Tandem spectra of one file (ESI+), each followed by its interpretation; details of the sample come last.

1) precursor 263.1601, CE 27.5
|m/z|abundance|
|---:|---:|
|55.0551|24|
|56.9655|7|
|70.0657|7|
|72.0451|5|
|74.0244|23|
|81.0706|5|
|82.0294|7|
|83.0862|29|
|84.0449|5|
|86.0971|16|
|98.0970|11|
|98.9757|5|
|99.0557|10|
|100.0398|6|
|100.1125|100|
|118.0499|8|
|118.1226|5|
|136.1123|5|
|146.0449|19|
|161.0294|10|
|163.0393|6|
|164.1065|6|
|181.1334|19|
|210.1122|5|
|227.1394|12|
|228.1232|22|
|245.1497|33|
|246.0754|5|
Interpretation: Likely formula C11H22N2O5 ([M+H]+, ion C11H23N2O5+).
Peak assignments: 55.0551: C4H7+ | 70.0657: C4H8N+ | 72.0451: C3H6NO+ | 74.0244: C2H4NO2+ | 81.0706: C6H9+ | 82.0294: C4H4NO+ | 83.0862: C6H11+ | 84.0449: C4H6NO+ | 86.0971: C5H12N+ | 98.0970: C6H12N+ | 99.0557: C4H7N2O+ | 100.0398: C4H6NO2+ | 100.1125: C6H14N+ | 118.0499: C4H8NO3+ | 118.1226: C6H16NO+ | 136.1123: C9H14N+ | 146.0449: C5H8NO4+ | 164.1065: C10H14NO+ loss of CH9NO4 | 181.1334: C10H17N2O+ loss of CH6O4 | 210.1122: C11H16NO3+ loss of 2 H2O + NH3 | 227.1394: C11H19N2O3+ loss of 2 H2O | 228.1232: C11H18NO4+ loss of H2O + NH3 | 245.1497: C11H21N2O4+ loss of H2O

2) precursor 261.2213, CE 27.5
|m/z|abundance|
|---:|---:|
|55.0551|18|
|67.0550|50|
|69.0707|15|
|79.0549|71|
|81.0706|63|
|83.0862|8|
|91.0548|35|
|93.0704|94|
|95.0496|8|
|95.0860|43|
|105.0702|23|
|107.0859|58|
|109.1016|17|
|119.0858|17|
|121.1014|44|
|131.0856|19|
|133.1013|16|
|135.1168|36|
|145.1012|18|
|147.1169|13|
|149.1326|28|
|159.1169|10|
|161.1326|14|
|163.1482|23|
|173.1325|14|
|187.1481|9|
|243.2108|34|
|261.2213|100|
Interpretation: The ion is C18H29O+.
Peak assignments: 55.0551: C4H7+ | 67.0550: C5H7+ | 69.0707: C5H9+ | 79.0549: C6H7+ | 81.0706: C6H9+ | 83.0862: C6H11+ | 91.0548: C7H7+ | 93.0704: C7H9+ | 95.0496: C6H7O+ | 95.0860: C7H11+ | 105.0702: C8H9+ | 107.0859: C8H11+ | 109.1016: C8H13+ | 119.0858: C9H11+ | 121.1014: C9H13+ | 131.0856: C10H11+ | 133.1013: C10H13+ | 135.1168: C10H15+ | 145.1012: C11H13+ | 147.1169: C11H15+ | 149.1326: C11H17+ | 159.1169: C12H15+ | 161.1326: C12H17+ | 163.1482: C12H19+ loss of C6H10O | 173.1325: C13H17+ loss of C5H12O | 187.1481: C14H19+ loss of C4H10O | 243.2108: C18H27+ loss of H2O | 261.2213: precursor

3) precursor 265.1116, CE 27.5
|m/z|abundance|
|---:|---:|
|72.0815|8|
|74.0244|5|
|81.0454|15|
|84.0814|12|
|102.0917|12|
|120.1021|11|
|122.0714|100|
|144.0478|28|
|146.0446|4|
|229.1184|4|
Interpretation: The ion is C12H17N4OS+. Likely class: Diazines.
Peak assignments: 72.0815: C4H10N+ | 81.0454: C4H5N2+ | 84.0814: C5H10N+ | 102.0917: C5H12NO+ | 122.0714: C6H8N3+ | 144.0478: C6H10NOS+

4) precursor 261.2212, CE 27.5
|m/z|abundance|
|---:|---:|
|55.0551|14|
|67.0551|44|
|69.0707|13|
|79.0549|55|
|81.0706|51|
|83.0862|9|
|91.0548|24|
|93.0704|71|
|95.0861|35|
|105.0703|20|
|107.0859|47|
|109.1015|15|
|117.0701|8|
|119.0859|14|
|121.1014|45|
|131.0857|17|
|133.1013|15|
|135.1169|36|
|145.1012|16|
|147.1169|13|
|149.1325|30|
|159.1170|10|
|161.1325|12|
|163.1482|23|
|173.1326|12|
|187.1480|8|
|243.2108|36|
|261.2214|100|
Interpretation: The ion is C18H29O+.
Peak assignments: 55.0551: C4H7+ | 67.0551: C5H7+ | 69.0707: C5H9+ | 79.0549: C6H7+ | 81.0706: C6H9+ | 83.0862: C6H11+ | 91.0548: C7H7+ | 93.0704: C7H9+ | 95.0861: C7H11+ | 105.0703: C8H9+ | 107.0859: C8H11+ | 109.1015: C8H13+ | 117.0701: C9H9+ | 119.0859: C9H11+ | 121.1014: C9H13+ | 131.0857: C10H11+ | 133.1013: C10H13+ | 135.1169: C10H15+ | 145.1012: C11H13+ | 147.1169: C11H15+ | 149.1325: C11H17+ | 159.1170: C12H15+ | 161.1325: C12H17+ | 163.1482: C12H19+ loss of C6H10O | 173.1326: C13H17+ loss of C5H12O | 187.1480: C14H19+ loss of C4H10O | 243.2108: C18H27+ loss of H2O | 261.2214: precursor

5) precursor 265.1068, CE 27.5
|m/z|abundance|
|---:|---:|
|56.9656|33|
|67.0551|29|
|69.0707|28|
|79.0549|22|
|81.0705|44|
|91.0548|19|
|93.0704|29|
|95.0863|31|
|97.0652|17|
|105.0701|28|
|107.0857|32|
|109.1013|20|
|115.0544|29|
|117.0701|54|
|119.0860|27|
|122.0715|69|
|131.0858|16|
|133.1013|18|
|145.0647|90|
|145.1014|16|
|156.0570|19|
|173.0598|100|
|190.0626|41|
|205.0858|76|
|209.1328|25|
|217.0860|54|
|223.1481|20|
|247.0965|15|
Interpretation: The ion is C14H17O5+.
Peak assignments: 67.0551: C5H7+ | 69.0707: C5H9+ | 79.0549: C6H7+ | 81.0705: C6H9+ | 91.0548: C7H7+ | 93.0704: C7H9+ | 95.0863: C7H11+ | 97.0652: C6H9O+ | 105.0701: C8H9+ | 107.0857: C8H11+ | 109.1013: C8H13+ | 115.0544: C9H7+ | 117.0701: C9H9+ | 119.0860: C9H11+ | 131.0858: C10H11+ | 133.1013: C10H13+ | 145.0647: C10H9O+ | 145.1014: C11H13+ | 156.0570: C11H8O+• | 173.0598: C11H9O2+ loss of C3H8O3 | 190.0626: C11H10O3+• | 205.0858: C12H13O3+ loss of C2H4O2 | 217.0860: C13H13O3+ loss of CH4O2 | 247.0965: C14H15O4+ loss of H2O

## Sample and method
Study organism: Hemerocallis fulva
Acquired on: Q Exactive
Study: Reference metabolome of Hemerocallis fulva, several tissues, redundant spectra removed
